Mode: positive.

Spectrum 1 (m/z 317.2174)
70.0654=43 C4H8N+
72.0811=53 C4H10N+
84.0809=135 C5H10N+
86.0965=155 C5H12N+
116.0706=59 C5H10NO2+
123.0440=51 C7H7O2+
129.1022=104 C6H13N2O+
130.0863=116 C6H12NO2+
136.0757=264 C8H10NO+
137.0457=1000 C5H5N4O+
143.1179=162 C7H15N2O+
147.0442=41 C9H7O2+
147.1127=140 C6H15N2O2+
158.0924=42 C6H12N3O2+
165.0547=332 C9H9O3+
182.0811=382
204.1342=40
317.2181=106 C14H29N4O4+ (precursor)
Annotation: Ion C14H29N4O4+, likely [M+H]+ of C14H28N4O4; structure open. Class: Polypeptides. Estimated probability 1.00. RT = 0.4 min.
Candidates for C14H28N4O4 [M+H]+, with the chance of each: glycylisoleucyllysine, CCC(C)C(NC(=O)CN)C(=O)NC(CCCCN)C(=O)O (0.06) | leucylglycyllysine, CC(C)CC(N)C(=O)NCC(=O)NC(CCCCN)C(=O)O (0.03) | isoleucylglycyllysine, CCC(C)C(N)C(=O)NCC(=O)NC(CCCCN)C(=O)O (0.03) | something else (0.88)

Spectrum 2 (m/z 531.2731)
60.0449=120 C2H6NO+
66.9808=54
70.0654=553 C4H8N+
72.0809=91 C4H10N+
84.0807=66 C5H10N+
86.0968=293 C5H12N+
88.9902=56
105.0659=398 C3H9N2O2+
120.0810=109 C8H10N+
162.0552=83 C9H8NO2+
181.0611=131 C8H9N2O3+
185.0920=100 C8H13N2O3+
203.1026=833 C8H15N2O4+
208.0606=78 C10H10NO4+
216.0981=1000 C8H14N3O4+
246.0664=66 C15H8N3O+
317.9536=75
Annotation: Ion C22H39N6O9+, likely [M+H]+ of C22H38N6O9; structure open. Class: Polypeptides. Estimated probability 0.92. RT = 1.2 min

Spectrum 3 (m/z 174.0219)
70.0656=90 C4H8N+
84.0446=168 C4H6NO+ (loss of C2H2O2S)
85.0286=47 C4H5O2+ (loss of C2H3NOS)
86.0061=966 C3H4NS+ (loss of C3H4O3)
96.0442=80 C5H6NO+ (loss of CH2O2S)
97.0648=50
99.0035=77
100.1122=136
114.0551=96 C5H8NO2+ (loss of COS)
122.0194=337
128.0166=1000 C5H6NOS+ (loss of CH2O2)
128.1435=51
129.0199=108
132.0035=79
132.0117=453 C4H6NO2S+ (loss of C2H2O)
146.0603=99
150.0144=562
174.0221=527 C6H8NO3S+ (precursor)
Annotation: Composition C6H8NO3S+; not identified further. Estimated probability 0.94. RT = 1.2 min.
Candidates for C6H7NO3S [M+H]+, with the chance of each: 7-oxo-4-thia-1-azabicyclo[3.2.0]heptane-2-carboxylic acid, O=C(O)C1CSC2CC(=O)N21 (0.17) | CC(=O)C1=NC(C(=O)O)CS1 (in silico) (0.16) | 7-oxo-4-thia-1-azabicyclo[3.2.0]heptane-3-carboxylic acid, O=C(O)C1CN2C(=O)CC2S1 (0.04) | something else (0.63)

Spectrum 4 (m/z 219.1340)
60.0448=774 C2H6NO+
72.0446=79 C3H6NO+
85.0649=73 C5H9O+
86.0965=510 C5H12N+
87.0553=49 C3H7N2O+
90.0550=1000 C3H8NO2+
98.0236=72 C4H4NO2+
103.0753=75 C5H11O2+
116.0342=160 C4H6NO3+
124.0757=126 C7H10NO+ (loss of C2H9NO3)
132.1018=651 C6H14NO2+ (loss of C3H5NO2)
133.1053=48
142.0862=68 C7H12NO2+ (loss of C2H7NO2)
173.1284=395 C8H17N2O2+ (loss of CH2O2)
184.0968=244 C9H14NO3+ (loss of H2O + NH3)
201.1231=59 C9H17N2O3+ (loss of H2O)
202.1073=340 C9H16NO4+ (loss of NH3)
219.1338=122 C9H19N2O4+ (precursor)
Annotation: Ion C9H19N2O4+, likely [M+H]+ of C9H18N2O4; structure open. Class: Carboxylic acids and derivatives. Estimated probability 0.95. RT = 0.6 min.
Candidates for C9H18N2O4 [M+H]+, with the chance of each: Pantothenamide, CC(C)(CO)C(O)C(=O)NCCC(N)=O (0.47) | CC(C)(CN)C(O)C(=O)NCCC(=O)O (0.04) | something else (0.49)

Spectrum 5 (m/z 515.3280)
70.0655=531 C4H8N+
72.0811=425 C4H10N+
84.0446=217 C4H6NO+
84.0809=153 C5H10N+
86.0966=442 C5H12N+
101.0710=212 C4H9N2O+
112.0869=121 C5H10N3+
116.0706=209 C5H10NO2+
129.1023=151 C6H13N2O+
147.0760=165 C5H11N2O3+
158.0924=98 C6H12N3O2+
175.1190=378 C6H15N4O2+
185.1650=133 C10H21N2O+
187.1077=93 C8H15N2O3+
225.1713=108 C11H21N4O+
246.1330=117 C11H20NO5+
286.1502=105 C11H20N5O4+
515.3295=1000 C22H43N8O6+ (precursor)
Annotation: Ion C22H43N8O6+, likely [M+H]+ of C22H42N8O6; structure open. Class: Polypeptides. Estimated probability 0.94. RT = 0.5 min

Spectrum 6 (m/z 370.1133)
69.0339=36
70.0656=194 C4H8N+
72.0811=106 C4H10N+
84.0445=36
84.0809=116 C5H10N+
85.0285=159 C4H5O2+
86.0966=160 C5H12N+
97.0283=80 C5H5O2+
110.0714=122
116.0706=106 C5H10NO2+
127.0386=42 C6H7O3+
162.0551=1000 C9H8NO2+
163.0583=85
190.0501=323 C10H8NO3+
197.0916=31
204.0659=43 C11H10NO3+
208.0607=448 C10H10NO4+
209.0642=33
Annotation: Ion C16H20NO9+, likely [M+H]+ of C16H19NO9; structure open. Estimated probability 0.98. RT = 1.3 min.
Candidates for C16H19NO9 [M+H]+, with the chance of each: 7-hydroxy-2-oxindole-3-acetic acid beta-glucoside, O=C(O)CC1C(=O)Nc2c(OC3OC(CO)C(O)C(O)C3O)cccc21 (0.11) | something else (0.89)

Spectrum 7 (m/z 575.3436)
70.0655=343 C4H8N+
72.0811=828 C4H10N+
84.0811=550 C5H10N+
86.0966=920 C5H12N+
120.0808=93 C8H10N+
129.1022=841 C6H13N2O+
130.0864=389 C6H12NO2+
147.1129=449 C6H15N2O2+
191.1183=89 C11H15N2O+
201.1234=890 C9H17N2O3+
215.1380=84
216.1349=244 C9H18N3O3+
226.1557=82 C11H20N3O2+
229.1185=1000 C10H17N2O4+
234.1449=712 C9H20N3O4+
244.1654=559 C11H22N3O3+
347.2282=263 C15H31N4O5+
575.3411=749 C25H47N6O9+ (precursor)
Annotation: Ion C25H47N6O9+, likely [M+H]+ of C25H46N6O9; structure open. Class: Carboxylic acids and derivatives. Estimated probability 0.99. RT = 0.6 min.
Candidates for C25H46N6O9 [M+H]+, with the chance of each: CCC(C)C(NC(=O)C(CCC(=O)O)NC(=O)C(N)C(C)C)C(=O)NC(CO)C(=O)NC(CCCCN)C(=O)O (in silico) (0.13) | something else (0.87)

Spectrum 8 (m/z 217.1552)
69.0702=12 C5H9+
70.0653=13 C4H8N+
72.0812=92 C4H10N+
84.0809=36 C5H10N+
86.0966=1000 C5H12N+
87.0998=64
104.0707=79 C4H10NO2+
118.0870=10 C5H12NO2+ (loss of C5H9NO)
120.0811=45 C8H10N+ (loss of C2H11NO3)
130.0863=14
143.1186=14
148.0755=14
157.0267=48
176.0377=14
194.9438=140
198.1135=11
200.1288=40
217.1544=17 C10H21N2O3+ (precursor)
Annotation: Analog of H-Leu-Ile-OH (CCC(C)C(NC(=O)C(N)CC(C)C)C(=O)O); mass difference -28.0313, -C2H4. (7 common, 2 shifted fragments) Formula C10H20N2O3, [M+H]+. Treat the relationship as a lead only. RT = 1.3 min

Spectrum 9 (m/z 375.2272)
60.0449=70 C2H6NO+
70.0655=132 C4H8N+
72.0811=511 C4H10N+
84.0445=65 C4H6NO+
84.0811=143 C5H10N+
86.0966=1000 C5H12N+
87.0555=92 C3H7N2O+
110.0713=123
116.0705=78 C5H10NO2+
129.1024=69 C6H13N2O+
130.0864=57 C6H12NO2+
143.1181=81 C7H15N2O+
163.0715=152 C5H11N2O4+
185.1650=417 C10H21N2O+
200.1400=67
201.1233=241 C9H17N2O3+
213.1599=213 C11H21N2O2+
229.1187=58 C10H17N2O4+
Annotation: C21H31N2O4+ fits the precursor and fragments; [M+H]+ of C21H30N2O4. Structure not assigned. RT = 0.6 min

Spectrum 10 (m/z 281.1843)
70.0655=164 C4H8N+
72.0810=303 C4H10N+
84.0810=186 C5H10N+
86.0965=1000 C5H12N+
103.1228=57 C5H15N2+
110.0712=108
120.0806=324 C8H10N+
129.1017=93 C6H13N2O+
137.0597=258 C8H9O2+
166.0864=64 C9H12NO2+
174.0553=40
200.0699=48
239.0235=129
246.0765=150
257.0332=100
262.0695=49
264.1597=135 C15H22NO3+ (loss of NH3)
281.1850=722 C15H25N2O3+ (precursor)
Annotation: Ion C15H25N2O3+, likely [M+H]+ of C15H24N2O3; structure open. Estimated probability 0.94. RT = 1.2 min.
Candidates for C15H24N2O3 [M+H]+, with the chance of each: COc1cc(CCC(=O)NCCCCCN)ccc1O (in silico) (0.19) | something else (0.81)

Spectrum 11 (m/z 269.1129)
60.0448=634 C2H6NO+
70.0654=282
84.0809=141
86.0966=95
110.0713=242
120.0807=101
127.0865=296
136.0757=607 C8H10NO+
137.0457=81
152.0569=377
153.0409=136
155.0814=165
165.0546=532 C9H9O3+
182.0811=1000 C9H12NO3+ (loss of C3H5NO2)
183.0849=111
223.1077=329 C11H15N2O3+ (loss of CH2O2)
251.1027=79 C12H15N2O4+ (loss of H2O)
269.1132=261 C12H17N2O5+ (precursor)
Annotation: [M+H]+ of C12H16N2O5. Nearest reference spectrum Ser-Tyr, NC(CO)C(=O)NC(Cc1ccc(O)cc1)C(=O)O; the fit is partial, so an isomer is as likely. Compound class: Organic acids and derivatives / Carboxylic acids and derivatives. RT = 0.4 min

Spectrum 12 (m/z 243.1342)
70.0656=83 C4H8N+
72.0811=110 C4H10N+
84.0446=583 C4H6NO+
84.0809=103 C5H10N+
86.0966=1000 C5H12N+
87.0997=60
98.0968=58
108.0444=48
110.0714=38
114.0664=68
129.0658=54 C5H9N2O2+
129.1023=128
132.1020=586 C6H14NO2+
141.0658=51
197.1285=457 C10H17N2O2+ (loss of CH2O2)
198.1320=59
225.1600=78
243.1351=101 C11H19N2O4+ (precursor)
Annotation: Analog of Pyroglutamylvaline (CC(C)C(NC(=O)C1CCC(=O)N1)C(=O)O); mass difference +14.0157, +CH2. 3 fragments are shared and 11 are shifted. That gives C11H18N2O4 ([M+H]+). Likely change: one more CH2 (methylated form or homolog). The formula is firmer than the structure. RT = 0.7 min

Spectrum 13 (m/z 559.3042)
70.0655=1000 C4H8N+
72.0811=63 C4H10N+
86.0967=395 C5H12N+
129.1022=67 C6H13N2O+
141.1023=302 C7H13N2O+
159.0762=80 C6H11N2O3+
169.0973=301 C8H13N2O2+
183.1490=119 C10H19N2O+
185.0925=69 C8H13N2O3+
211.1438=91 C11H19N2O2+
226.1190=214 C10H16N3O3+
231.0987=103
327.1671=56 C14H23N4O5+
331.1609=62 C13H23N4O6+
446.2253=70 C18H32N5O8+
447.2233=66 C22H31N4O6+
457.7113=66
559.3073=270 C24H43N6O9+ (precursor)
Annotation: Ion C24H43N6O9+, likely [M+H]+ of C24H42N6O9; structure open. Class: Polypeptides. Estimated probability 0.91. RT = 0.7 min

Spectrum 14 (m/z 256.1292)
70.0654=34
83.0605=52 C4H7N2+
84.0809=49 C5H10N+
86.0601=39
86.0965=21
97.0760=75 C5H9N2+
99.0917=38
109.0760=20
110.0714=25
114.0549=348 C5H8NO2+
126.0549=25
127.0501=48 C5H7N2O2+
127.0866=52 C6H11N2O+
139.0501=28
155.0815=1000 C7H11N2O2+
156.0857=73
196.0719=42 C8H10N3O3+ (loss of C3H8O)
256.1287=283 C11H18N3O4+ (precursor)
Annotation: Composition C11H18N3O4+; not identified further. Class: Carboxylic acids and derivatives. Estimated probability 0.96. RT = 0.4 min

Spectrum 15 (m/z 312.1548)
70.0654=1000 C4H8N+
71.0859=98 C5H11+
72.0811=547 C4H10N+
84.0445=181 C4H6NO+
84.0808=491 C5H10N+
86.0966=422 C5H12N+
110.0711=247 C5H8N3+
116.0710=326 C5H10NO2+
120.0805=110 C8H10N+
129.1026=114 C6H13N2O+
136.0758=372 C8H10NO+
152.0345=194 C7H6NO3+
169.1331=377 C9H17N2O+
197.1281=241 C10H17N2O2+
206.1291=97 C11H16N3O+
213.1236=303 C10H17N2O3+ (loss of C4H5NO2)
252.1335=234 C12H18N3O3+ (loss of C2H4O2)
312.1506=319
Annotation: Ion formula probably C14H22N3O5+. Another ion of the same compound would help confirm this. Estimated probability 0.90. RT = 0.7 min

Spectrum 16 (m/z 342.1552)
70.0655=234 C4H8N+
72.0810=127 C4H10N+
84.0445=69 C4H6NO+
84.0809=152 C5H10N+
86.0965=320 C5H12N+
110.0713=1000 C5H8N3+
116.0706=192 C5H10NO2+
117.0909=66 C6H13O2+
129.1022=57 C6H13N2O+
136.0757=53 C8H10NO+
140.0678=83
156.0767=119 C6H10N3O2+
228.1349=63
239.0227=57
240.1098=54 C9H14N5O3+
282.1084=66
324.1435=83
342.1574=175 C17H20N5O3+ (precursor)
Annotation: Composition C17H20N5O3+; not identified further. Class: Carboxylic acids and derivatives. Estimated probability 1.00. RT = 0.6 min

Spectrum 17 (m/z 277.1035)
70.0655=233 C4H8N+
72.0811=685 C4H10N+
84.0445=683 C4H6NO+
84.0809=917 C5H10N+
86.0965=683 C5H12N+
102.0551=233 C4H8NO2+
120.0655=210 C4H10NO3+
126.0549=408 C6H8NO2+
129.1022=857 C6H13N2O+
130.0499=397 C5H8NO3+
130.0863=317 C6H12NO2+
138.0549=1000 C7H8NO2+
144.0655=369 C6H10NO3+
148.0604=203 C5H10NO4+
159.1127=193 C7H15N2O2+
164.1072=214
223.1442=832
230.1384=272
Annotation: Ion C10H17N2O7+, likely [M+H]+ of C10H16N2O7; structure open. Estimated probability 0.95. RT = 0.4 min.
Candidates for C10H16N2O7 [M+H]+, with the chance of each: .gamma.-Glutamyl-L-glutamic Acid, NC(CCC(=O)NC(CCC(=O)O)C(=O)O)C(=O)O (0.09) | Glu-glu, NC(CCC(=O)O)C(=O)NC(CCC(=O)O)C(=O)O (0.03) | something else (0.88)

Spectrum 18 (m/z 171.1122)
56.9653=45
72.0447=150 C3H6NO+ (loss of C5H9NO)
83.0857=47 C6H11+ (loss of C2H4N2O2)
84.9598=50
86.0966=1000 C5H12N+ (loss of C3H3NO2)
87.0997=64
88.9525=58
89.0710=259 C3H9N2O+ (loss of C5H6O)
89.9398=63
100.1121=178 C6H14N+ (loss of C2HNO2)
107.9504=49
124.0761=49 C7H10NO+ (loss of CH5NO)
125.9610=67
126.0549=47 C6H8NO2+ (loss of C2H7N)
130.9664=160
142.1466=59
143.1179=248 C7H15N2O+ (loss of CO)
148.9771=346
Annotation: Composition C8H15N2O2+; not identified further. Estimated probability 1.00. RT = 0.6 min.
Candidates for C8H14N2O2 [M+H]+, with the chance of each: 2-methyl-5-propan-2-yl-2,5-dihydropyrazine-3,6-diol, CC1N=C(O)C(C(C)C)N=C1O (0.12) | 3-(2-methylpropyl)piperazine-2,5-dione, CC(C)CC1NC(=O)CNC1=O (0.04) | something else (0.84)

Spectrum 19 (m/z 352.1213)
60.0448=134 C2H6NO+
70.0655=191 C4H8N+
72.0811=171 C4H10N+
84.0809=275 C5H10N+
86.0966=186 C5H12N+
101.0598=301 C5H9O2+
110.0713=177
118.0862=1000 C5H12NO2+
126.0550=181 C6H8NO2+
138.0551=203 C7H8NO2+
144.0656=122 C6H10NO3+
151.0389=131 C8H7O3+
179.0340=315 C9H7O4+
186.0760=216 C8H12NO4+
196.0603=144
204.0868=299 C8H14NO5+
316.1028=181 C13H18NO8+ (loss of 2 H2O)
335.1228=159 C13H21NO9+•
Annotation: Ion C13H22NO10+, likely [M+H]+ of C13H21NO10; structure open. Estimated probability 0.96. RT = 0.4 min.
Candidates for C13H21NO10 [M+H]+, with the chance of each: N-Acetyl-9-O-acetylneuraminic acid, CC(=O)NC1C(O)CC(O)(C(=O)O)OC1C(O)C(O)COC(C)=O (0.23) | 7-O-Acetyl-N-acetylneuraminic acid, CC(=O)NC1C(O)CC(O)(C(=O)O)OC1C(OC(C)=O)C(O)CO (0.07) | CC(=O)NC1C(OC(C)=O)CC(O)(C(=O)O)OC1C(O)C(O)CO (0.05) | something else (0.65)

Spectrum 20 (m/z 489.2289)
72.0812=339 C4H10N+
84.0446=270 C4H6NO+
86.0967=787 C5H12N+
87.0554=707 C3H7N2O+
88.0394=362 C3H6NO2+
102.0549=431 C4H8NO2+
157.0611=254 C6H9N2O3+
185.0557=130 C7H9N2O4+
187.1075=258 C8H15N2O3+
188.0704=139 C11H10NO2+
212.0913=116 C10H14NO4+
216.0983=434 C8H14N3O4+
226.0830=439 C9H12N3O4+
227.0663=138 C9H11N2O5+
229.1185=278 C10H17N2O4+
244.0931=1000 C9H14N3O5+
246.1446=443 C10H20N3O4+
359.1199=302 C13H19N4O8+
Annotation: Ion C19H33N6O9+, likely [M+H]+ of C19H32N6O9; structure open. Class: Polypeptides. Estimated probability 0.97. RT = 0.9 min.
Candidates for C19H32N6O9 [M+H]+, with the chance of each: CCC(C)C(NC(=O)C(CC(N)=O)NC(=O)C(CCC(=O)O)NC(=O)C(N)CC(N)=O)C(=O)O (0.10) | CC(C)CC(NC(=O)C(CC(N)=O)NC(=O)C(CCC(=O)O)NC(=O)C(N)CC(N)=O)C(=O)O (in silico) (0.08) | something else (0.82)

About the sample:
Organism: Mus musculus
Mass spectrometer: Q Exactive
Preparation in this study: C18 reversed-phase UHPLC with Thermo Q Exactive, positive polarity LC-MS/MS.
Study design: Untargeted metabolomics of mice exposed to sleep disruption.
Strain: C57BL/6N
Treatment: sleep disruption (group not specified)
Method: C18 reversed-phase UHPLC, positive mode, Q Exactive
Title: ONR MouseStudy
Tags: Sleep disruption
